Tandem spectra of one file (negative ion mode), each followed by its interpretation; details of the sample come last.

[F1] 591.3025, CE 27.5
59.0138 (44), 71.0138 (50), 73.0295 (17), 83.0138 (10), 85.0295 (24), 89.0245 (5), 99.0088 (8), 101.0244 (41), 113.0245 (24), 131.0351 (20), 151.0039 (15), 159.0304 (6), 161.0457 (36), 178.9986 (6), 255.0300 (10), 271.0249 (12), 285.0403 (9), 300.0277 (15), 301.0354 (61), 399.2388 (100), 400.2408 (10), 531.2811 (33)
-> Tentative composition C28H47O13-.
Peaks: 59.0138 = C2H3O2- | 71.0138 = C3H3O2- | 73.0295 = C3H5O2- | 83.0138 = C4H3O2- | 85.0295 = C4H5O2- | 89.0245 = C3H5O3- | 99.0088 = C4H3O3- | 101.0244 = C4H5O3- | 113.0245 = C5H5O3- | 131.0351 = C5H7O4- | 159.0304 = C6H7O5- | 161.0457 = C6H9O5- | 285.0403 = C15H9O6- | 300.0277 = C15H8O7-• | 301.0354 = C15H9O7- | 399.2388 = C21H35O7- | 531.2811 = C26H43O11- (C2H4O2 lost)

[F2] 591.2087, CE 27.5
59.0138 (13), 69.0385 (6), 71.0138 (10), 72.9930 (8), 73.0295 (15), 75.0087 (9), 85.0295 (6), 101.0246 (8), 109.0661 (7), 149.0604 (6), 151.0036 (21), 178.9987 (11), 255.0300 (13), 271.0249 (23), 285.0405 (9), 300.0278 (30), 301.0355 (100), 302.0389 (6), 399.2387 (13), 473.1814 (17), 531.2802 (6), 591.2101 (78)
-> Likely formula C29H36O13 ([M-H]-, ion C29H35O13-).
Peaks: 59.0138 = C2H3O2- | 71.0138 = C3H3O2- | 72.9930 = C2HO3- | 73.0295 = C3H5O2- | 75.0087 = C2H3O3- | 85.0295 = C4H5O2- | 101.0246 = C4H5O3- | 109.0661 = C7H9O- | 149.0604 = C9H9O2- | 285.0405 = C15H9O6- | 300.0278 = C15H8O7-• | 301.0355 = C15H9O7- | 473.1814 = C25H29O9- | 591.2101 = precursor

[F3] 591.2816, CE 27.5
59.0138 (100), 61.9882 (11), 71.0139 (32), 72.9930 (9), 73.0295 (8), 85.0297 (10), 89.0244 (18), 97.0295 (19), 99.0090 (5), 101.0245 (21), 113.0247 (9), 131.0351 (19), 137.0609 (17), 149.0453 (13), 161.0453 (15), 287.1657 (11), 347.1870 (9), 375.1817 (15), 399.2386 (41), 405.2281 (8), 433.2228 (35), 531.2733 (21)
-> Composition C31H43O11-; not identified further.
Peaks: 59.0138 = C2H3O2- | 71.0139 = C3H3O2- | 72.9930 = C2HO3- | 73.0295 = C3H5O2- | 85.0297 = C4H5O2- | 89.0244 = C3H5O3- | 97.0295 = C5H5O2- | 99.0090 = C4H3O3- | 101.0245 = C4H5O3- | 113.0247 = C5H5O3- | 131.0351 = C5H7O4- | 137.0609 = C8H9O2- | 149.0453 = C5H9O5- | 161.0453 = C6H9O5- | 287.1657 = C18H23O3- | 347.1870 = C20H27O5- | 375.1817 = C21H27O6- | 399.2386 = C21H35O7- | 405.2281 = C23H33O6- | 433.2228 = C24H33O7-

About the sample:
Study organism: Schisandra chinensis
Instrument: Q Exactive
Project: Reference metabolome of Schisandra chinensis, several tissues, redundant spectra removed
